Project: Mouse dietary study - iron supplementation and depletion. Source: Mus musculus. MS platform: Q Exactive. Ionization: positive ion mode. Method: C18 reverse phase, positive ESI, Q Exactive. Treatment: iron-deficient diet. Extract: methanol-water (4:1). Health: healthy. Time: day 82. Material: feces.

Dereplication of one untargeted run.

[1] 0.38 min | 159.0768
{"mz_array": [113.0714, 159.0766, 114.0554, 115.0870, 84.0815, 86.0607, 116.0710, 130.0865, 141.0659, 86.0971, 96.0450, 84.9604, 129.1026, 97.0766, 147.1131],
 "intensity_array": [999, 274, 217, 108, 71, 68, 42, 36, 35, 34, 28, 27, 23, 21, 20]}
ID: Ion formula C6H11N2O3+; adduct and structure open.

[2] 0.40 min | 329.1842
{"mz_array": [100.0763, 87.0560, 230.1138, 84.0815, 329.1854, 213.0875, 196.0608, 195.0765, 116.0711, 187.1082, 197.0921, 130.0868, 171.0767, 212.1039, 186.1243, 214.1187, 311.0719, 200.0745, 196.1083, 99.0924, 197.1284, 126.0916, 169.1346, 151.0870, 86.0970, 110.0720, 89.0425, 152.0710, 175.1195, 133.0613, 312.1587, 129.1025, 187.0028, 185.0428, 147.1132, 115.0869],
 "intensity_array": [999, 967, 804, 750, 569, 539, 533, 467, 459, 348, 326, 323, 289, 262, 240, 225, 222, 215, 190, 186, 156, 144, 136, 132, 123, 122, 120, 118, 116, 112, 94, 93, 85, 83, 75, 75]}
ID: C14H25N4O5+; most likely C14H24N4O5 as [M+H]+. No structure assigned.
Possible structures for C14H24N4O5 [M+H]+ (probability): Val-Asn-Pro, CC(C)C(N)C(=O)NC(CC(N)=O)C(=O)N1CCCC1C(=O)O 0.15; NCCCCC(=O)NC(CC(N)=O)C(=O)N1CCCC1C(=O)O (in silico) 0.08; something else 0.77

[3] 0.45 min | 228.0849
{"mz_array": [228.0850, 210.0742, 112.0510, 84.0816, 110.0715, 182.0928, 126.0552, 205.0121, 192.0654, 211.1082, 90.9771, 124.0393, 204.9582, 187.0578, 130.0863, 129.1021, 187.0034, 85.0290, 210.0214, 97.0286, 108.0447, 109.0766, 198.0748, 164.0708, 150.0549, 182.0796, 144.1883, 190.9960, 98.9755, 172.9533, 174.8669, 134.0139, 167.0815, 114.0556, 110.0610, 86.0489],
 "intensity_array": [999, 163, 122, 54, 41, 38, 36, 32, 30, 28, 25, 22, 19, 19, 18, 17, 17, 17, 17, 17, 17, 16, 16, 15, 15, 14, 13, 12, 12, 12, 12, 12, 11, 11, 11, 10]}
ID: C8H15NNaO5+; most likely C8H15NO5 as [M+Na]+. No structure assigned.

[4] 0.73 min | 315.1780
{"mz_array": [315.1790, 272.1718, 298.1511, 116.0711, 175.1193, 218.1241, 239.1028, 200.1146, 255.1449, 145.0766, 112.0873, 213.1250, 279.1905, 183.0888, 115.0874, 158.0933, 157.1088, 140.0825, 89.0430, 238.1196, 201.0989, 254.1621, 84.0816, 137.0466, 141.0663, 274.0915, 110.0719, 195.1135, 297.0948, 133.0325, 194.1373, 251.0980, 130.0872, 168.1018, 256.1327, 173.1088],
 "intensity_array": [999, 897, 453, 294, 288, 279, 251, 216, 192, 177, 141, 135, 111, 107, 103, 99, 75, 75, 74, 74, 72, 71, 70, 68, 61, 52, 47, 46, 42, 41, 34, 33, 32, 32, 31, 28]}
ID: C12H23N6O4+; most likely C12H22N6O4 as [M+H]+. No structure assigned. Class: Polypeptides.

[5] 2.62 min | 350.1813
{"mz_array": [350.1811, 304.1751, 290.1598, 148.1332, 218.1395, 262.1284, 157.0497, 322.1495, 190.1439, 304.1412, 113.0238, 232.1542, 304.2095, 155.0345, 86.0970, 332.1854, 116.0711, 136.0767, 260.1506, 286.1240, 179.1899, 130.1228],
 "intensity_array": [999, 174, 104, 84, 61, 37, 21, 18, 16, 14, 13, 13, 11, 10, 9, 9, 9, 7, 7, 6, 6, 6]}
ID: Ion formula C15H28NO8+; adduct and structure open. Class: Carboxylic acids and derivatives.

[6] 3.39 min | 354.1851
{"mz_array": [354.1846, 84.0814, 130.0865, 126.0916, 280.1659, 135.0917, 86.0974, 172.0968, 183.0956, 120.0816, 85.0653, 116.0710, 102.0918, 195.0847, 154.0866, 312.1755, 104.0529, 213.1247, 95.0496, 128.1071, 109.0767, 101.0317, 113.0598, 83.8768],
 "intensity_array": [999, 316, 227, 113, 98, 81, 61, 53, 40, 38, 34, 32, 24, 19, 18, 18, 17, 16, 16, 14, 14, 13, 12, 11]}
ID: Ion formula C17H28N3O3S+; adduct and structure open. Class: Carboxylic acids and derivatives.

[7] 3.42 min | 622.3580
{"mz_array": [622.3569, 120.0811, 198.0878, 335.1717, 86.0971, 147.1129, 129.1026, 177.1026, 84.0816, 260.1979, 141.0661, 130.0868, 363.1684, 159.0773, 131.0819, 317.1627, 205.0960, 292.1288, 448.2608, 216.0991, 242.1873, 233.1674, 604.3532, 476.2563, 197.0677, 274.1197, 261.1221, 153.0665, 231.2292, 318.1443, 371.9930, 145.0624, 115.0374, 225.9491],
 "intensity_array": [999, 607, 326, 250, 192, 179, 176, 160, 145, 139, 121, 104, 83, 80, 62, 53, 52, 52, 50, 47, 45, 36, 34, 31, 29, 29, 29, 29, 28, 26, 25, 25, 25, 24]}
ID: C29H48N7O8+; most likely C29H47N7O8 as [M+H]+. No structure assigned.
Possible structures for C29H47N7O8 [M+H]+ (probability): CC(C)CC(NC(=O)C(Cc1ccccc1)NC(=O)CNC(=O)C(CO)NC(=O)C(C)N)C(=O)NC(CCCCN)C(=O)O (in silico) 0.11; something else 0.89

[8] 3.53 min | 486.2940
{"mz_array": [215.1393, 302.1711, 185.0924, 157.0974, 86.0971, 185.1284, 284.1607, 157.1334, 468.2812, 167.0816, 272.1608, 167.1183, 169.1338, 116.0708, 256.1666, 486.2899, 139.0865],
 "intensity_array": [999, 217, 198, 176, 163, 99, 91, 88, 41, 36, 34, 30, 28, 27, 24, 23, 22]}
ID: C22H40N5O7+; most likely C22H39N5O7 as [M+H]+. No structure assigned. Class: Polypeptides.
Possible structures for C22H39N5O7 [M+H]+ (probability): CC(C)CC(NC(=O)C(C)N)C(=O)NC(CO)C(=O)N1CCCC1C(=O)NC(C(=O)O)C(C)C (in silico) 0.06; CC(C)CC(N)C(=O)NC(C)C(=O)NC(CO)C(=O)N1CCCC1C(=O)NC(C(=O)O)C(C)C (in silico) 0.06; something else 0.88
